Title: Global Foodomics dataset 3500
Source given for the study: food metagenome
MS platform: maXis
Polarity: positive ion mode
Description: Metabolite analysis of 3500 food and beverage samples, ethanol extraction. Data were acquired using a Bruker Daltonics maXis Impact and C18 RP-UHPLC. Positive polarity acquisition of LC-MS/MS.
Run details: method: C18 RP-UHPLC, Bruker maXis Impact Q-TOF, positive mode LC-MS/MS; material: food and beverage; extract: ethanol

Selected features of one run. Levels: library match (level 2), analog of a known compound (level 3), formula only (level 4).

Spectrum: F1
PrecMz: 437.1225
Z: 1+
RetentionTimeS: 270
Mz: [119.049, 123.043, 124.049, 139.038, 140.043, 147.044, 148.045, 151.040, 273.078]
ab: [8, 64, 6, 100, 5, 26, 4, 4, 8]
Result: C24H21O8+; most likely C24H20O8 as [M+H]+. No structure assigned. Confidence 0.99.
Assigned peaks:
- 119.049 = C8H7O+
- 123.043 = C7H7O2+
- 139.038 = C7H7O3+
- 147.044 = C9H7O2+
Ranked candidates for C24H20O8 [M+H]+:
- 0.20 O=C(C=Cc1ccc(O)cc1)OC1Cc2c(O)cc(O)cc2OC1c1ccc(O)c(O)c1 (in silico)
- 0.80 other

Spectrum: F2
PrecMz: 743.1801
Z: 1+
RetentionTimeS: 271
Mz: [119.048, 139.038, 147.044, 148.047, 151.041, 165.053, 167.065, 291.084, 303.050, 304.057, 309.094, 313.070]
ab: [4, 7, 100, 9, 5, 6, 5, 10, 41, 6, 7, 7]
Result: Ion formula C35H35O18+; adduct and structure open. Confidence 0.99.
Assigned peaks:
- 119.048 = C8H7O+
- 139.038 = C7H7O3+
- 147.044 = C9H7O2+
- 291.084 = C15H15O6+
- 303.050 = C15H11O7+
- 313.070 = C17H13O6+

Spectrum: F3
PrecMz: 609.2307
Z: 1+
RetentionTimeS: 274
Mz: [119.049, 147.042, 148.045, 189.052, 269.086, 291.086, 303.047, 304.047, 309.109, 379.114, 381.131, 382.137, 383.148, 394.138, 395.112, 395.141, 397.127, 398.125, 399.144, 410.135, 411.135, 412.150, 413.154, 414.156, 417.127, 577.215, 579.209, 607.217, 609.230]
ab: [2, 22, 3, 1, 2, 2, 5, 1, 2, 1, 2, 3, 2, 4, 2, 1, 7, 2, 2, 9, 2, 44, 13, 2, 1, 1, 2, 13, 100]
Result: C31H38NaO11+; most likely C31H38O11 as [M+Na]+. No structure assigned. Confidence 0.95.
Assigned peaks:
- 119.049 = C8H7O+
- 291.086 = C15H15O6+
- 303.047 = C13H12NaO7+
- 309.109 = C17H18NaO4+
- 383.148 = C22H23O6+
- 397.127 = C22H21O7+
- 410.135 = C23H22O7+•
- 609.230 = precursor
Ranked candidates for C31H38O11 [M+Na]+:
- 0.10 COc1cc(C(O)C(CO)Oc2c(OC)cc(C3Oc4c(OC)cc(CCCO)cc4C3CO)cc2OC)ccc1O
- 0.06 COc1cc(CC2COC(c3cc(OC)c(OC(CO)C(O)c4ccc(O)c(OC)c4)c(OC)c3)C2CO)ccc1O
- 0.03 COc1ccc(C(O)C(CO)Oc2c(OC)cc(C3Oc4c(OC)cc(CCCO)cc4C3CO)cc2OC)cc1O
- 0.81 other

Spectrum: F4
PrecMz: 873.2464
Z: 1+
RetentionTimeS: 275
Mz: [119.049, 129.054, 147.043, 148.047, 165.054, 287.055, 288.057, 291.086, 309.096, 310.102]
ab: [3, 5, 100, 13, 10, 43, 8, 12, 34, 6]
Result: [M+H]+ of camellikaempferoside A (C41H44O21); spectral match. CC1OC(OCC2OC(Oc3c(-c4ccc(O)cc4)oc4cc(O)cc(O)c4c3=O)C(OC(=O)C=Cc3ccc(O)cc3)C(OC3OCC(O)C(O)C3O)C2O)C(O)C(O)C1O Isomers are not excluded.
Assigned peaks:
- 119.049 = C8H7O+
- 129.054 = C6H9O3+
- 147.043 = C9H7O2+
- 165.054 = C9H9O3+
- 287.055 = C15H11O6+
- 291.086 = C15H15O6+
- 309.096 = C15H17O7+

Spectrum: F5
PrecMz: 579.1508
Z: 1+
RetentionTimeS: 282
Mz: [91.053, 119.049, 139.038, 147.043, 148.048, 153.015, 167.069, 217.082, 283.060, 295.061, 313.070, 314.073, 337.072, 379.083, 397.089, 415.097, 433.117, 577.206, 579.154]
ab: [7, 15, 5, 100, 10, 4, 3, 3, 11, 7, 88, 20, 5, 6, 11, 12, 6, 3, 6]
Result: C30H27O12+; most likely C30H26O12 as [M+H]+. No structure assigned. Likely class: Flavonoids. Confidence 0.99.
Assigned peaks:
- 119.049 = C8H7O+
- 139.038 = C7H7O3+
- 147.043 = C9H7O2+
- 283.060 = C16H11O5+
- 295.061 = C17H11O5+
- 313.070 = C17H13O6+
- 397.089 = C21H17O8+
- 415.097 = C28H15O4+
- 579.154 = precursor
Ranked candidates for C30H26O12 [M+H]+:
- 0.32 Vitexin 2''-O-p-coumarate, O=C(C=Cc1ccc(O)cc1)OC1C(c2c(O)cc(O)c3c(=O)cc(-c4ccc(O)cc4)oc23)OC(CO)C(O)C1O
- 0.14 O=C(C=Cc1ccc(O)cc1)OCC1OC(c2c(O)cc(O)c3c(=O)cc(-c4ccc(O)cc4)oc23)C(O)C(O)C1O (in silico)
- 0.54 other

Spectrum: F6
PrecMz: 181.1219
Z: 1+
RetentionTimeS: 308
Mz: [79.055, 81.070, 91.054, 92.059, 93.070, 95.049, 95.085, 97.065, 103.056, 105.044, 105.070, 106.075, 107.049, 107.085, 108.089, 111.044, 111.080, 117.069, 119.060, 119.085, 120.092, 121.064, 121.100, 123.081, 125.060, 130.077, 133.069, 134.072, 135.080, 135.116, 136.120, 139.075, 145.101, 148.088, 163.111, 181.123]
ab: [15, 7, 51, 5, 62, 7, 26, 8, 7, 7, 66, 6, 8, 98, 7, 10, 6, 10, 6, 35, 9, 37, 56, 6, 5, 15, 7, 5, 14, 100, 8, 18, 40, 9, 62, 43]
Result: C11H17O2+; most likely C11H16O2 as [M+H]+. No structure assigned. Confidence 0.99.
Assigned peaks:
- 79.055 = C6H7+
- 81.070 = C6H9+
- 91.054 = C7H7+ (loss of C4H10O2)
- 93.070 = C7H9+ (loss of C4H8O2)
- 95.049 = C6H7O+ (loss of C5H10O)
- 95.085 = C7H11+ (loss of C4H6O2)
- 97.065 = C6H9O+ (loss of C5H8O)
- 105.070 = C8H9+ (loss of C3H8O2)
- 107.049 = C7H7O+ (loss of C4H10O)
- 107.085 = C8H11+ (loss of C3H6O2)
- 111.044 = C6H7O2+ (loss of C5H10)
- 111.080 = C7H11O+ (loss of C4H6O)
- 117.069 = C9H9+ (loss of C2H8O2)
- 119.085 = C9H11+ (loss of C2H6O2)
- 121.064 = C8H9O+ (loss of C3H8O)
- 121.100 = C9H13+ (loss of C2H4O2)
- 123.081 = C8H11O+ (loss of C3H6O)
- 125.060 = C7H9O2+ (loss of C4H8)
- 130.077 = C10H10+•
- 135.080 = C9H11O+ (loss of C2H6O)
- 135.116 = C10H15+ (loss of CH2O2)
- 139.075 = C8H11O2+ (loss of C3H6)
- 145.101 = C11H13+ (loss of 2 H2O)
- 163.111 = C11H15O+ (loss of H2O)
- 181.123 = precursor
Ranked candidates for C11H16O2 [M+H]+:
- 0.14 Dihydroactinidiolide, CC1(C)CCCC2(C)OC(=O)C=C12
- 0.86 other

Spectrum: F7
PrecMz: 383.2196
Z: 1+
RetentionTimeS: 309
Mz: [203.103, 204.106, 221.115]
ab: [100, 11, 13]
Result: Ion formula C22H32NaO4+; adduct and structure open. Confidence 0.99.
Assigned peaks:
- 203.103 = C11H16NaO2+

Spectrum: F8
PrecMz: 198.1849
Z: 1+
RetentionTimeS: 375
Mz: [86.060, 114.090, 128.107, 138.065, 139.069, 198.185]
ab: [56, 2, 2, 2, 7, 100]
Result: C12H24NO+; most likely C12H23NO as [M+H]+. No structure assigned. Confidence 0.93.
Assigned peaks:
- 86.060 = C4H8NO+
- 198.185 = precursor
Ranked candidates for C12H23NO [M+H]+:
- 0.11 N-Octyl-2-pyrrolidone, CCCCCCCCN1CCCC1=O
- 0.89 other

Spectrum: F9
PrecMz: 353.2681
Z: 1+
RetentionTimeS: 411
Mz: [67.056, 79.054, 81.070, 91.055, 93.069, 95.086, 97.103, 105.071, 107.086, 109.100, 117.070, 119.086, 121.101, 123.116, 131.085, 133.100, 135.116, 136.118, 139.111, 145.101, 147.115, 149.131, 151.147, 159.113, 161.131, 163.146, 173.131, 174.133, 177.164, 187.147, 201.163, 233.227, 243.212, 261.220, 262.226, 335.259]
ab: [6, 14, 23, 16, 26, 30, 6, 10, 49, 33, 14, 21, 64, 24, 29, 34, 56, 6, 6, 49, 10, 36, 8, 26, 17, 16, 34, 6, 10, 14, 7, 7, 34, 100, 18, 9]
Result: Ion formula C21H37O4+; adduct and structure open. Likely class: Fatty Acyls. Confidence 1.00.
Assigned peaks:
- 79.054 = C6H7+
- 81.070 = C6H9+
- 93.069 = C7H9+
- 95.086 = C7H11+
- 109.100 = C8H13+
- 117.070 = C9H9+
- 119.086 = C9H11+
- 121.101 = C9H13+
- 123.116 = C9H15+
- 131.085 = C10H11+
- 133.100 = C10H13+
- 135.116 = C10H15+
- 139.111 = C9H15O+
- 145.101 = C11H13+
- 149.131 = C11H17+
- 151.147 = C11H19+
- 161.131 = C12H17+
- 177.164 = C13H21+
- 187.147 = C14H19+
- 233.227 = C17H29+
- 261.220 = C18H29O+ (loss of C3H8O3)

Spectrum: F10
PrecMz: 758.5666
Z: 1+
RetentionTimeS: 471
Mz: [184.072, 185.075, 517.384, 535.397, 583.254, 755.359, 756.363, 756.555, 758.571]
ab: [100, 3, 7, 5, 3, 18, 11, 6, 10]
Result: Level 3: PC 34:2 | C42H80NO8P | [M+H]+. Sum composition; the individual chains are not resolved.
Assigned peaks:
- 184.072 = C5H15NO4P+
- 758.571 = precursor

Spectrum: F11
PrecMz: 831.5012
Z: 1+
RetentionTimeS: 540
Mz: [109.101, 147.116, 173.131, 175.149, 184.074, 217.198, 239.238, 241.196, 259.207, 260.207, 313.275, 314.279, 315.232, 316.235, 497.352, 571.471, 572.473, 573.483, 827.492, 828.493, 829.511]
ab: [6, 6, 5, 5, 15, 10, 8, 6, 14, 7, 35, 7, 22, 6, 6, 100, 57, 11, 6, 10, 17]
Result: C43H76O13P+; most likely C43H75O13P as [M+H]+. No structure assigned. Confidence 0.96.
Assigned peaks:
- 109.101 = C8H13+
- 147.116 = C11H15+
- 173.131 = C13H17+
- 175.149 = C13H19+
- 313.275 = C19H37O3+
- 315.232 = C21H31O2+
- 571.471 = C37H63O4+
- 573.483 = C37H65O4+

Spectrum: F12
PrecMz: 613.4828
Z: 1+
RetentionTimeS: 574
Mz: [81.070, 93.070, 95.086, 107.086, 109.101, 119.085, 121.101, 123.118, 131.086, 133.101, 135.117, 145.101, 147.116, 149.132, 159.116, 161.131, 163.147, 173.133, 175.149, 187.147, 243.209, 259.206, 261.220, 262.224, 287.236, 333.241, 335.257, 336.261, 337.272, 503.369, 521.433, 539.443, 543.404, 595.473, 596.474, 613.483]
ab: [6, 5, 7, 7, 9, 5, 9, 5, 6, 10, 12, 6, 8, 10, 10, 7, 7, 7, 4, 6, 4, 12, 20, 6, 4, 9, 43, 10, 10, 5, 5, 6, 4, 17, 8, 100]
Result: Ion formula C39H65O5+; adduct and structure open. Confidence 1.00.
Assigned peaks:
- 81.070 = C6H9+
- 93.070 = C7H9+
- 95.086 = C7H11+
- 107.086 = C8H11+
- 109.101 = C8H13+
- 119.085 = C9H11+
- 121.101 = C9H13+
- 131.086 = C10H11+
- 133.101 = C10H13+
- 135.117 = C10H15+
- 145.101 = C11H13+
- 147.116 = C11H15+
- 149.132 = C11H17+
- 159.116 = C12H15+
- 161.131 = C12H17+
- 163.147 = C12H19+
- 175.149 = C13H19+
- 187.147 = C14H19+
- 243.209 = C18H27+
- 259.206 = C18H27O+
- 261.220 = C18H29O+
- 287.236 = C20H31O+
- 333.241 = C21H33O3+
- 335.257 = C21H35O3+
- 337.272 = C21H37O3+
- 503.369 = C31H51O5+
- 521.433 = C36H57O2+ (loss of C3H8O3)
- 539.443 = C36H59O3+ (loss of C3H6O2)
- 543.404 = C34H55O5+ (loss of C5H10)
- 595.473 = C39H63O4+ (loss of H2O)
- 613.483 = precursor

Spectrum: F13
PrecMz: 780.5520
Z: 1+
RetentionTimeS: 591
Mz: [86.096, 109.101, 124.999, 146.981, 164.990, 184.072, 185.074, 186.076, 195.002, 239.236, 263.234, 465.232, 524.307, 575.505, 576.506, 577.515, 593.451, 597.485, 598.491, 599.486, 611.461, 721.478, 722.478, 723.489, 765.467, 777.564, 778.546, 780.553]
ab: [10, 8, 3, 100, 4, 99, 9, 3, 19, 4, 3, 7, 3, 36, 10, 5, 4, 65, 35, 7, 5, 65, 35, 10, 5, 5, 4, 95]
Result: Ion formula C42H80NNaO8P+; adduct and structure open. Confidence 0.98.
Assigned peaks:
- 86.096 = C5H12N+
- 109.101 = C8H13+
- 146.981 = C2H5NaO4P+
- 195.002 = C3H9NaO6P+
- 593.451 = C32H66O7P+
- 721.478 = C39H71NaO8P+ (loss of C3H9N)
- 723.489 = C39H73NaO8P+ (loss of C3H7N)
- 780.553 = precursor
